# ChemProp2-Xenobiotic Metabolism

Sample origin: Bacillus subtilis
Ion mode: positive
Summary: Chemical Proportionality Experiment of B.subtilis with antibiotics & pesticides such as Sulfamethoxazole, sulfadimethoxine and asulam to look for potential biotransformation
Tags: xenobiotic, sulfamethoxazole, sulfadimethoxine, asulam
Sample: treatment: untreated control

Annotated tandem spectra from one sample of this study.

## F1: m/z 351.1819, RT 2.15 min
pico 351.1816 intens. 999 C20H23N4O2+ precursor
pico 334.1550 intens. 365 C20H20N3O2+ (loss of NH3)
pico 207.0915 intens. 190 C14H11N2+
pico 280.1080 intens. 167 C16H14N3O2+ (loss of C4H9N)
pico 224.1187 intens. 118 C14H14N3+
pico 236.1189 intens. 85 C15H14N3+
pico 183.0917 intens. 85 C12H11N2+
pico 252.1134 intens. 82 C15H14N3O+ (loss of C5H9NO)
pico 219.1493 intens. 72 C13H19N2O+
pico 195.0922 intens. 66 C13H11N2+
pico 72.0815 intens. 66 C4H10N+
pico 209.1071 intens. 59 C14H13N2+
pico 208.0992 intens. 47 C14H12N2+•
pico 74.0969 intens. 37 C4H12N+
pico 252.0883 intens. 35
pico 135.0919 intens. 29 C8H11N2+
pico 323.1890 intens. 29
pico 163.0870 intens. 28 C9H11N2O+
pico 151.0877 intens. 26 C8H11N2O+
pico 247.1449 intens. 24 C14H19N2O2+
pico 196.1001 intens. 23
pico 169.0965 intens. 23 C8H13N2O2+
pico 182.0845 intens. 22
pico 141.1028 intens. 22 C7H13N2O+
pico 181.0766 intens. 20 C12H9N2+
pico 136.0951 intens. 20
pico 289.0609 intens. 15
pico 244.1989 intens. 13
pico 191.1194 intens. 12
Which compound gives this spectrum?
Ion formula probably C20H23N4O2+.

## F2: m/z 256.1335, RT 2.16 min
pico 168.0810 intens. 999 C12H10N+ (loss of C4H8O2)
pico 196.1123 intens. 980 C14H14N+ (loss of C2H4O2)
pico 256.1340 intens. 351 C16H18NO2+ precursor
pico 130.0654 intens. 301 C9H8N+
pico 210.1275 intens. 246 C15H16N+ (loss of CH2O2)
pico 214.0865 intens. 239 C13H12NO2+ (loss of C3H6)
pico 139.0586 intens. 154
pico 154.0654 intens. 140 C11H8N+
pico 138.0548 intens. 137 C7H8NO2+
pico 181.0887 intens. 134 C13H11N+•
pico 105.0336 intens. 127 C7H5O+
pico 213.0779 intens. 119 C13H11NO2+•
pico 171.1209 intens. 115
pico 200.0699 intens. 101
pico 74.0969 intens. 99 C4H12N+
pico 190.0499 intens. 99
pico 182.0964 intens. 87 C13H12N+ (loss of C3H6O2)
pico 238.0958 intens. 77
pico 211.0867 intens. 73
pico 109.0762 intens. 70
pico 239.0811 intens. 68
pico 238.1227 intens. 66 C16H16NO+ (loss of H2O)
pico 196.0763 intens. 65 C13H10NO+ (loss of C3H8O)
pico 170.0971 intens. 61 C12H12N+ (loss of C4H6O2)
pico 158.0594 intens. 60 C10H8NO+ (loss of C6H10O)
pico 156.0809 intens. 56 C11H10N+
pico 228.1027 intens. 56 C14H14NO2+ (loss of C2H4)
pico 114.9709 intens. 55
pico 195.1039 intens. 53
pico 172.0755 intens. 48 C11H10NO+ (loss of C5H8O)
pico 91.0546 intens. 48 C7H7+
pico 214.1223 intens. 45 C14H16NO+ (loss of C2H2O)
pico 93.0705 intens. 45 C7H9+
pico 213.0996 intens. 42
pico 144.0807 intens. 40 C10H10N+
pico 141.1012 intens. 39
What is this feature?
Composition C16H18NO2+; not identified further.

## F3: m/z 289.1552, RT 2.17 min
pico 88.0399 intens. 999 C3H6NO2+
pico 186.1279 intens. 848 C13H16N+
pico 130.0653 intens. 563 C9H8N+
pico 243.1494 intens. 447 C15H19N2O+ (loss of CH2O2)
pico 271.1440 intens. 378 C16H19N2O2+ (loss of H2O)
pico 144.1020 intens. 293 C7H14NO2+
pico 98.0968 intens. 157 C6H12N+
pico 182.0844 intens. 108 C12H10N2+•
pico 225.1380 intens. 83 C15H17N2+ (loss of CH2O2 + H2O)
pico 169.0755 intens. 70 C11H9N2+
pico 253.1340 intens. 57 C16H17N2O+ (loss of 2 H2O)
pico 271.1136 intens. 35
pico 174.0788 intens. 29
pico 158.0594 intens. 28
pico 243.0427 intens. 28
pico 86.0969 intens. 27
pico 116.1072 intens. 25
pico 215.0846 intens. 24
pico 121.0643 intens. 22
pico 70.0654 intens. 22
pico 203.0821 intens. 20
pico 91.0542 intens. 20
What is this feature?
Ion C16H21N2O3+, likely [M+H]+ of C16H20N2O3; structure open.
Possible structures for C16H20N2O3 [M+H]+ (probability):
  CC(C)CC(NCC(=O)c1c[nH]c2ccccc12)C(=O)O (in silico): 17%
  other: 83%

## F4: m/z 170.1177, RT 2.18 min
pico 97.0289 intens. 999 C5H5O2+ (loss of C4H11N)
pico 153.0911 intens. 551 C9H13O2+ (loss of NH3)
pico 107.0860 intens. 447 C8H11+ (loss of CH5NO2)
pico 170.1173 intens. 396 C9H16NO2+ precursor
pico 69.0705 intens. 188 C5H9+
pico 81.0705 intens. 134 C6H9+ (loss of C3H7NO2)
pico 96.0449 intens. 98 C5H6NO+ (loss of C4H10O)
pico 135.0806 intens. 87 C9H11O+ (loss of H2O + NH3)
pico 67.0550 intens. 87 C5H7+
pico 147.9451 intens. 85
pico 79.0549 intens. 84 C6H7+ (loss of C3H9NO2)
pico 125.0963 intens. 84 C8H13O+ (loss of CH3NO)
pico 124.1123 intens. 81 C8H14N+ (loss of CH2O2)
pico 69.0341 intens. 78 C4H5O+
pico 111.0446 intens. 68 C6H7O2+ (loss of C3H9N)
pico 109.1016 intens. 62 C8H13+ (loss of CH3NO2)
pico 152.1073 intens. 60 C9H14NO+ (loss of H2O)
pico 92.0502 intens. 60 C6H6N+ (loss of C3H10O2)
pico 109.0654 intens. 53 C7H9O+ (loss of C2H7NO)
pico 82.0294 intens. 50 C4H4NO+ (loss of C5H12O)
pico 146.9616 intens. 49
pico 128.9504 intens. 47
pico 55.0551 intens. 45 C4H7+
pico 91.0549 intens. 43 C7H7+ (loss of C2H9NO2)
pico 93.0576 intens. 42
pico 97.1015 intens. 39
pico 110.0604 intens. 36
pico 142.0658 intens. 36
pico 70.0656 intens. 35
pico 93.0702 intens. 33
pico 57.0706 intens. 33
pico 72.0812 intens. 23
pico 115.0544 intens. 23
pico 84.0448 intens. 23
pico 88.9083 intens. 22
pico 82.0656 intens. 21
Identity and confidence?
Composition C9H16NO2+; not identified further.

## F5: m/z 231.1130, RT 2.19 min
pico 231.1130 intens. 999 C13H15N2O2+ precursor
pico 91.0548 intens. 336 C7H7+
pico 175.0867 intens. 257 C10H11N2O+ (loss of C3H4O)
pico 203.1179 intens. 251 C12H15N2O+ (loss of CO)
pico 186.0915 intens. 138 C12H12NO+ (loss of CH3NO)
pico 84.0450 intens. 129 C4H6NO+
pico 130.0653 intens. 95 C9H8N+
pico 113.0713 intens. 67 C5H9N2O+
pico 131.0493 intens. 48 C9H7O+
pico 120.0812 intens. 46 C8H10N+
pico 147.0917 intens. 43 C9H11N2+ (loss of C4H4O2)
pico 213.1020 intens. 29 C13H13N2O+ (loss of H2O)
pico 203.0816 intens. 26 C11H11N2O2+ (loss of C2H4)
pico 146.0598 intens. 26 C9H8NO+ (loss of C4H7NO)
pico 158.0964 intens. 25 C11H12N+ (loss of C2H3NO2)
pico 158.0600 intens. 21 C10H8NO+ (loss of C3H7NO)
pico 118.0655 intens. 15 C8H8N+
pico 102.0555 intens. 15 C4H8NO2+
pico 207.9824 intens. 13
pico 74.0606 intens. 12
pico 127.0501 intens. 11
pico 103.0546 intens. 11
pico 185.1075 intens. 11
pico 143.0857 intens. 10
pico 144.0445 intens. 10
pico 157.0762 intens. 10
pico 86.0967 intens. 9
pico 86.0605 intens. 9
pico 56.0501 intens. 9
pico 140.0583 intens. 9
pico 68.0501 intens. 8
pico 220.8810 intens. 8
pico 171.0919 intens. 8
pico 58.0658 intens. 7
Annotation?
Composition C13H15N2O2+; not identified further.

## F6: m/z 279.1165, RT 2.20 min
pico 231.1129 intens. 999 C13H15N2O2+ (loss of CH4S)
pico 203.1180 intens. 168 C12H15N2O+ (loss of C2H4OS)
pico 175.0867 intens. 161 C10H11N2O+
pico 91.0548 intens. 138 C7H7+
pico 186.0915 intens. 81 C12H12NO+ (loss of C2H7NOS)
pico 130.0654 intens. 53 C9H8N+
pico 84.0450 intens. 52 C4H6NO+
pico 120.0810 intens. 50 C8H10N+
pico 158.0967 intens. 24
pico 147.0919 intens. 24
pico 131.0491 intens. 21
Identity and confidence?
Ion C14H19N2O2S+, likely [M+H]+ of C14H18N2O2S; structure open.
Possible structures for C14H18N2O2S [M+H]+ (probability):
  3-benzyl-6-(2-methylsulfanylethyl)piperazine-2,5-dione, CSCCC1NC(=O)C(Cc2ccccc2)NC1=O (in silico): 21%
  other: 79%

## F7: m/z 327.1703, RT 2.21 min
pico 175.0868 intens. 999 C10H11N2O+
pico 158.0602 intens. 555 C10H8NO+
pico 130.0652 intens. 349 C9H8N+
pico 132.0447 intens. 215 C8H6NO+
pico 157.0768 intens. 208 C10H9N2+
pico 221.8068 intens. 77
pico 158.0837 intens. 59
pico 259.1238 intens. 45 C18H15N2+ (loss of CH8O3)
pico 139.0875 intens. 44 C7H11N2O+
pico 98.9849 intens. 41
pico 167.0822 intens. 38
pico 230.8689 intens. 37
pico 94.0653 intens. 36
pico 74.0972 intens. 35
pico 303.3315 intens. 34
pico 105.0340 intens. 32
pico 121.0653 intens. 31
pico 84.9608 intens. 31
pico 55.0481 intens. 27
pico 70.0659 intens. 27
pico 174.1621 intens. 24
pico 84.0814 intens. 24
pico 89.0606 intens. 23
Which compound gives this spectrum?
Composition C19H23N2O3+; not identified further.

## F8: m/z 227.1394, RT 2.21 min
pico 86.0970 intens. 999 C5H12N+
pico 114.0553 intens. 490 C5H8NO2+
pico 86.0606 intens. 259 C4H8NO+
pico 182.1175 intens. 246 C10H16NO2+ (loss of CH3NO)
pico 100.1125 intens. 177 C6H14N+
pico 114.0916 intens. 150 C6H12NO+
pico 69.0705 intens. 135 C5H9+
pico 209.0710 intens. 82
pico 181.1335 intens. 72 C10H17N2O+ (loss of CH2O2)
pico 182.1541 intens. 56
pico 70.0657 intens. 54 C4H8N+
pico 199.0868 intens. 49
pico 72.0814 intens. 49 C4H10N+
pico 154.1592 intens. 45
pico 136.0994 intens. 43
pico 91.0549 intens. 37
pico 209.1655 intens. 37
pico 154.1225 intens. 35
pico 98.0606 intens. 30
pico 199.1807 intens. 28
pico 209.1290 intens. 28
pico 181.0778 intens. 28
pico 130.0654 intens. 28
pico 55.0548 intens. 26
pico 72.0450 intens. 26
pico 156.0811 intens. 24
pico 153.1391 intens. 23
pico 125.0707 intens. 22
What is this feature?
Ion C11H19N2O3+, likely [M+H]+ of C11H18N2O3; structure open. Likely class: Carboxylic acids and derivatives.
Possible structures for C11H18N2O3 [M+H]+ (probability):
  cyclo(L-Leu-L-4-Hyp), CC(C)CC1NC(=O)C2CC(O)CN2C1=O: 15%
  CC(C)CC1NC(=O)C2C(O)CCN2C1=O: 11%
  CCC(C)C1NC(=O)C2CC(O)CN2C1=O: 6%
  CCC(C)C1NC(=O)C2C(O)CCN2C1=O: 4%
  CC(C)CC1N=C(O)C2CCC(O)N2C1=O: 3%
  other: 61%
